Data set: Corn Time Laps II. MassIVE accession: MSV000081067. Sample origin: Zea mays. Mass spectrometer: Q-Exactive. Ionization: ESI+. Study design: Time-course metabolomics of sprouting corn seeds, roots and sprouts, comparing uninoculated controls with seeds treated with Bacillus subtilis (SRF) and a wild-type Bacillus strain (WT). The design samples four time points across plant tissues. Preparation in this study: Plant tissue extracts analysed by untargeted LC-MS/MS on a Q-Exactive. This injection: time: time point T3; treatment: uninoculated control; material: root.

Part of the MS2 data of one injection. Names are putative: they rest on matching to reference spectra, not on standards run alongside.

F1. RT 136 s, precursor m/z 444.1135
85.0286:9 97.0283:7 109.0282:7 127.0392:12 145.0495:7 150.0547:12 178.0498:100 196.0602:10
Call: The ion is C18H22NO12+. Likely class: Organooxygen compounds.
Peak assignments: 196.0602: C9H10NO4+ | 178.0498: C9H8NO3+ | 150.0547: C8H8NO2+ | 145.0495: C6H9O4+ | 127.0392: C6H7O3+ | 109.0282: C6H5O2+ | 97.0283: C5H5O2+ | 85.0286: C4H5O2+

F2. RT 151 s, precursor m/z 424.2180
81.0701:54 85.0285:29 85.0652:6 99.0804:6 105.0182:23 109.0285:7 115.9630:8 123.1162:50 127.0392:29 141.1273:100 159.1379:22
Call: Ion C18H34NO10+, likely [M+NH4]+ of C18H30O10; structure open.
Peak assignments: 159.1379: C9H19O2+ | 141.1273: C9H17O+ | 127.0392: C6H7O3+ | 123.1162: C9H15+ | 109.0285: C6H5O2+ | 105.0182: C3H5O4+ | 99.0804: C6H11O+ | 85.0652: C5H9O+ | 85.0285: C4H5O2+ | 81.0701: C6H9+

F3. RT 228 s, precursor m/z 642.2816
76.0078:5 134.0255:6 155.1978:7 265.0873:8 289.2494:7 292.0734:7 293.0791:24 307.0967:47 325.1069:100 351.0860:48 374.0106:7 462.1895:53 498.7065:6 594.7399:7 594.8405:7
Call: The ion is C36H40N3O8+. Likely class: 2-arylbenzofuran flavonoids.
Peak assignments: 351.0860: C20H15O6+ | 325.1069: C19H17O5+ | 307.0967: C19H15O4+ | 293.0791: C16H11N3O3+• | 265.0873: C17H13O3+

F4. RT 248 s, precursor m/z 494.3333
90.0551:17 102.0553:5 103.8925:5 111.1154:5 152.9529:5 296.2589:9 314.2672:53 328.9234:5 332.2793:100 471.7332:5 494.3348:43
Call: Ion C24H48NO9+, likely [M+H]+ of C24H47NO9; structure open.
Peak assignments: 494.3348: C24H48NO9+ (precursor) | 332.2793: C18H38NO4+ | 296.2589: C18H34NO2+ | 102.0553: C4H8NO2+ | 90.0551: C3H8NO2+

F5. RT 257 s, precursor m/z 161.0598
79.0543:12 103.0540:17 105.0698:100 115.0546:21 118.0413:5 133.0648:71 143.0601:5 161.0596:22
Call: The ion is C10H9O2+.
Peak assignments: 161.0596: C10H9O2+ (precursor) | 133.0648: C9H9O+ | 115.0546: C9H7+ | 105.0698: C8H9+ | 103.0540: C8H7+ | 79.0543: C6H7+

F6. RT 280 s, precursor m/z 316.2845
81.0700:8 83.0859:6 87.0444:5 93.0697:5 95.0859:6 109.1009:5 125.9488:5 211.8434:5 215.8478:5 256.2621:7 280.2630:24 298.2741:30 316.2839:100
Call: Ion C18H38NO3+, likely [M+H]+ of C18H37NO3; structure open.
Peak assignments: 316.2839: C18H38NO3+ (precursor) | 298.2741: C18H36NO2+ | 280.2630: C18H34NO+ | 109.1009: C8H13+ | 95.0859: C7H11+ | 93.0697: C7H9+ | 87.0444: C4H7O2+ | 83.0859: C6H11+ | 81.0700: C6H9+
Chance of each structure for C18H37NO3 [M+H]+: Prosopine, CC(O)CCCCCCCCCCC1CCC(O)C(CO)N1, p=16% | none of these, p=84%

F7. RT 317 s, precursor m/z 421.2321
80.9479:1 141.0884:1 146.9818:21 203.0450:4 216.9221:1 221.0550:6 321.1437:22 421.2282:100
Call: [M+Na]+ of Tri(butoxyethyl)phosphate (C18H39O7P); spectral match. CCCCOCCOP(=O)(OCCOCCCC)OCCOCCCC. Compound class: Organic acids and derivatives > Organic phosphoric acids and derivatives.
Peak assignments: 421.2282: C18H39NaO7P+ (precursor) | 321.1437: C12H27NaO6P+ | 221.0550: C6H15NaO5P+ | 203.0450: C6H13NaO4P+ | 146.9818: C2H5NaO4P+ | 141.0884: C6H14NaO2+

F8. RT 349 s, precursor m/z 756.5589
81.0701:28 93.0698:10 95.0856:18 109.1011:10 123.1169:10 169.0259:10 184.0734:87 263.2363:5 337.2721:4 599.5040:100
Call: The ion is C42H79NO8P+. Likely class: Glycerophospholipids.
Peak assignments: 599.5040: C39H67O4+ | 337.2721: C21H37O3+ | 263.2363: C18H31O+ | 184.0734: C5H15NO4P+ | 169.0259: C4H10O5P+ | 123.1169: C9H15+ | 109.1011: C8H13+ | 95.0856: C7H11+ | 93.0698: C7H9+ | 81.0701: C6H9+

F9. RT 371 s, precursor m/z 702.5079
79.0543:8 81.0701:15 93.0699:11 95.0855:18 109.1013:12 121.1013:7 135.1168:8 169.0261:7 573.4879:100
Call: The ion is C38H73NO8P+. Likely class: Glycerophospholipids.
Peak assignments: 573.4879: C37H65O4+ | 169.0261: C4H10O5P+ | 135.1168: C10H15+ | 121.1013: C9H13+ | 109.1013: C8H13+ | 95.0855: C7H11+ | 93.0699: C7H9+ | 81.0701: C6H9+ | 79.0543: C6H7+
